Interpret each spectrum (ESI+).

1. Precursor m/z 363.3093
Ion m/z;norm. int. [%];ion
363.310;100;precursor
361.236;8;
301.271;3;
257.245;6;
201.164;2;
196.126;8;
195.123;91;C8H19O5+
177.111;19;
169.196;3;
151.099;4;
134.085;2;
133.086;36;
99.117;3;
91.072;2;
89.059;9;
85.099;3;
83.084;4;C6H11+
Annotation: Ion formula C20H43O5+; adduct and structure open. Class: Organooxygen compounds. Confidence 1.00. RT = 6.7 min

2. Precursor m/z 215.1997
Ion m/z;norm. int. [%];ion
215.200;100;precursor
180.998;5;
160.144;9;
132.114;10;
117.091;8;C6H13O2+ (C7H14 lost)
97.063;10;
89.058;22;
86.107;9;
Annotation: Ion C13H27O2+, likely [M+H]+ of C13H26O2; structure open. Confidence 0.96. RT = 6.7 min.
Structure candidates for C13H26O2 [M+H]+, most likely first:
  Tridecanoic acid, CCCCCCCCCCCCC(=O)O: 34%
  7-methyloctyl butanoate, CCCC(=O)OCCCCCCC(C)C: 4%
  something else: 62%

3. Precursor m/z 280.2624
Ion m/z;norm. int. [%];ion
280.263;100;precursor
264.238;11;
263.236;61;C18H31O+ (NH3 lost)
246.229;5;
245.226;20;C18H29+ (H2O + NH3 lost)
241.214;6;
235.200;4;
217.197;5;
184.168;5;C11H22NO+ (C7H12 lost)
179.177;6;
170.153;4;C10H20NO+
165.162;5;
163.147;4;C12H19+
142.122;5;C8H16NO+
137.131;6;C10H17+
135.115;4;C10H15+
109.100;6;C8H13+
95.085;7;C7H11+
Annotation: Ion formula C18H34NO+; adduct and structure open. Confidence 1.00. RT = 6.8 min

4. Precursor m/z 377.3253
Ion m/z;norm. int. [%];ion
377.326;100;precursor
375.297;1;
333.295;2;
315.294;2;
271.262;2;
196.128;5;
195.122;68;C8H19O5+
183.206;1;
177.112;17;
151.096;3;C6H15O4+
133.086;21;
125.129;2;
113.129;2;
107.069;4;C4H11O3+
97.102;2;
89.059;20;
85.100;3;C6H13+
Annotation: Ion C21H45O5+, likely [M+H]+ of C21H44O5; structure open. Class: Organooxygen compounds. Confidence 0.96. RT = 7.1 min.
Structure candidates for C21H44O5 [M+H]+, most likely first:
  2-[2-[2-(2-tridecoxyethoxy)ethoxy]ethoxy]ethanol, CCCCCCCCCCCCCOCCOCCOCCOCCO: 43%
  2-[2-[2-[2-(11-methyldodecoxy)ethoxy]ethoxy]ethoxy]ethanol, CC(C)CCCCCCCCCCOCCOCCOCCOCCO: 5%
  something else: 52%

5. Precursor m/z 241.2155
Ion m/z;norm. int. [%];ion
241.215;71;precursor
223.204;100;C15H27O+ (H2O lost)
206.202;18;
205.194;72;C15H25+ (2 H2O lost)
185.153;25;C11H21O2+ (C4H8 lost)
171.138;18;C10H19O2+ (C5H10 lost)
167.142;20;C11H19O+ (C4H10O lost)
163.145;10;
157.122;16;C9H17O2+ (C6H12 lost)
153.126;20;C10H17O+ (C5H12O lost)
149.133;13;
139.112;13;C9H15O+
135.118;19;
125.095;13;C8H13O+
123.113;14;
111.081;12;C7H11O+
109.100;13;C8H13+
95.086;11;C7H11+
Annotation: Ion C15H29O2+, likely [M+H]+ of C15H28O2; structure open. Confidence 0.93. RT = 6.8 min

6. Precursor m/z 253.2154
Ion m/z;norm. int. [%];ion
253.215;76;precursor
236.206;16;
235.204;100;C16H27O+ (H2O lost)
217.193;41;C16H25+ (2 H2O lost)
193.194;13;C14H25+ (C2H4O2 lost)
183.140;10;
179.144;13;C12H19O+ (C4H10O lost)
175.148;19;C13H19+ (C3H10O2 lost)
171.141;11;
165.125;12;
147.118;9;
139.147;9;C10H19+
125.131;8;C9H17+
111.114;27;
109.103;8;
97.102;34;C7H13+
91.053;8;C7H7+
83.086;15;C6H11+
Annotation: Ion formula C16H29O2+; adduct and structure open. Confidence 0.99. RT = 6.8 min

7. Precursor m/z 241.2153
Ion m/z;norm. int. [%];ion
241.216;76;precursor
224.208;13;
223.205;100;C15H27O+ (H2O lost)
206.198;8;
205.194;70;C15H25+ (2 H2O lost)
185.153;11;C11H21O2+ (C4H8 lost)
171.137;12;C10H19O2+ (C5H10 lost)
167.143;11;C11H19O+ (C4H10O lost)
153.127;12;C10H17O+ (C5H12O lost)
149.133;11;
139.113;11;C9H15O+
135.116;13;
129.091;9;C7H13O2+
125.098;7;
121.099;7;
111.080;8;C7H11O+
109.102;9;C8H13+
97.063;8;
Annotation: Ion C15H29O2+, likely [M+H]+ of C15H28O2; structure open. Confidence 0.94. RT = 6.9 min

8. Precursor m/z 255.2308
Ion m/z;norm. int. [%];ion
255.231;60;precursor
238.223;20;
237.219;100;C16H29O+ (H2O lost)
219.209;67;C16H27+ (2 H2O lost)
185.150;11;
181.156;9;
171.137;12;C10H19O2+ (C6H12 lost)
167.140;16;
157.121;10;C9H17O2+ (C7H14 lost)
153.126;10;C10H17O+
149.131;10;
143.106;11;C8H15O2+
139.110;14;C9H15O+
135.117;8;C10H15+
125.095;10;C8H13O+
115.075;9;C6H11O2+
97.100;10;C7H13+
95.084;9;C7H11+
Annotation: Ion formula C16H31O2+; adduct and structure open. Confidence 1.00. RT = 7.2 min

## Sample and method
Organism or sample type: Homo sapiens
Instrument: maXis
Preparation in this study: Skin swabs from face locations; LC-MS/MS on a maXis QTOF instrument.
Treatment: Colgate facial cleanser
Material: facial skin swab
Time: day 14, 88 hours after use
Data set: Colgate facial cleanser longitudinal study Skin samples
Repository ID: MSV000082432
